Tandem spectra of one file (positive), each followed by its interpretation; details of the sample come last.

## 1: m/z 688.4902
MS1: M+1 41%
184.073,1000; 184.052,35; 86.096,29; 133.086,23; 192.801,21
The ion is C37H71NO8P+. Estimated probability 0.98. RT = 6.5 min Collision energy 30.
Peaks: 184.073 C5H15NO4P+

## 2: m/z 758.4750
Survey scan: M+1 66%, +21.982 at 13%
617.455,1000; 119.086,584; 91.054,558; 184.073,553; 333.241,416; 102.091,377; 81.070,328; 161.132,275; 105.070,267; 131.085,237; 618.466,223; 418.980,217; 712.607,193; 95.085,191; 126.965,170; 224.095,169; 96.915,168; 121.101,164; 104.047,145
The ion is C43H69NO8P+. Class: Glycerophospholipids. Estimated probability 1.00. RT = 6.5 min Collision energy 30.
Peaks: 617.455 C41H61O4+ | 333.241 C21H33O3+ | 184.073 C5H15NO4P+ | 161.132 C12H17+ | 131.085 C10H11+ | 121.101 C9H13+ | 119.086 C9H11+ | 105.070 C8H9+ | 102.091 C5H12NO+ | 95.085 C7H11+ | 91.054 C7H7+ | 81.070 C6H9+

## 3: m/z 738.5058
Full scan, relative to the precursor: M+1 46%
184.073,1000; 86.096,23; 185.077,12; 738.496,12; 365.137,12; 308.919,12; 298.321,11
The ion is C41H73NO8P+. Estimated probability 0.99. RT = 6.4 min Collision energy 30.
Peaks: 184.073 C5H15NO4P+

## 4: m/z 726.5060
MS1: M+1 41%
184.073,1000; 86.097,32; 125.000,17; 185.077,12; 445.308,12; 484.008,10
Fragments are those of a phosphatidylcholine. Mass fits PC 32:4, C40H72NO8P, as [M+H]+. RT = 6.8 min Collision energy 30.
Peaks: 184.073 C5H15NO4P+

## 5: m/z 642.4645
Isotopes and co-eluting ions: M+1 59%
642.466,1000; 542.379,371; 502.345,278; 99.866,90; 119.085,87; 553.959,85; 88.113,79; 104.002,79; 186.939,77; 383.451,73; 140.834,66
No confident match or formula. RT = 5.6 min Collision energy 30.

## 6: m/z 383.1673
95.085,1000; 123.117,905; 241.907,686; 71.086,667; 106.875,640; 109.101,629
The ion is C17H28NaO8+. This ion alone may not settle the call. Estimated probability 0.93. RT = 6.4 min Collision energy 30.
Peaks: 123.117 C9H15+ | 109.101 C8H13+ | 95.085 C7H11+ | 71.086 C5H11+

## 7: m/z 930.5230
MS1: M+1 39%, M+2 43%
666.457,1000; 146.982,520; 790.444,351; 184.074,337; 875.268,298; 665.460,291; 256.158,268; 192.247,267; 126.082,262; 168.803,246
Unknown. RT = 6.7 min Collision energy 30.

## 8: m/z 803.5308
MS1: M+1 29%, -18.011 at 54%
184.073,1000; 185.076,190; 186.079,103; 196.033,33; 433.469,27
No annotation. RT = 6.2 min Collision energy 30.

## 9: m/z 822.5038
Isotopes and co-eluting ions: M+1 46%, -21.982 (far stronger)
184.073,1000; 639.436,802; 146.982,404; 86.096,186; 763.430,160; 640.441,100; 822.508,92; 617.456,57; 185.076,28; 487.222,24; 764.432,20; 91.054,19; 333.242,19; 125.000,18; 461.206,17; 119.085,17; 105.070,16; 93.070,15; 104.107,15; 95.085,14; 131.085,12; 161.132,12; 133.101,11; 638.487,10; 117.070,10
The ion is C46H74NNaO8P+. Estimated probability 0.98. RT = 6.1 min Collision energy 30.
Peaks: 822.508 C46H74NNaO8P+ precursor | 763.430 C43H65NaO8P+ (C3H9N lost) | 617.456 C41H61O4+ | 146.982 C2H5NaO4P+ | 86.096 C5H12N+

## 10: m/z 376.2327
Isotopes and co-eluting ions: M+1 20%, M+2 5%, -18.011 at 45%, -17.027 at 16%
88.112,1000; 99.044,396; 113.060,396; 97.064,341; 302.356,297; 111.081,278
Best ion formula, uncertain: C18H34NO7+. Estimated probability 0.67. RT = 5.7 min Collision energy 30.
Peaks: 113.060 C6H9O2+ | 111.081 C7H11O+ | 99.044 C5H7O2+ | 97.064 C6H9O+ | 88.112 C5H14N+

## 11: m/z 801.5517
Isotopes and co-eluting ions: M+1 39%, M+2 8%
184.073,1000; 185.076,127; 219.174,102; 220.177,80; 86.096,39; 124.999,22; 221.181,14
Unassigned. RT = 6.7 min Collision energy 30.

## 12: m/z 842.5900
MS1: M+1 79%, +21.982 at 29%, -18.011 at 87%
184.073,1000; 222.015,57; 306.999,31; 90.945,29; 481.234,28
The ion is C46H85NO10P+. Estimated probability 0.93. RT = 7.0 min Collision energy 30.
Peaks: 184.073 C5H15NO4P+

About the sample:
Source: Caenorhabditis elegans
Acquired on: Thermo Orbitrap ID-X Tribrid
Genotype: osm-8(dr170) mutant
Time: day 1 adult
Material: whole worms (day 1 adults)
Method: positive mode lipidomics, C18
Medium: NGM plates with OP50, 51 mM NaCl
Sample metadata: sample source: C.Elegans tissue
Project: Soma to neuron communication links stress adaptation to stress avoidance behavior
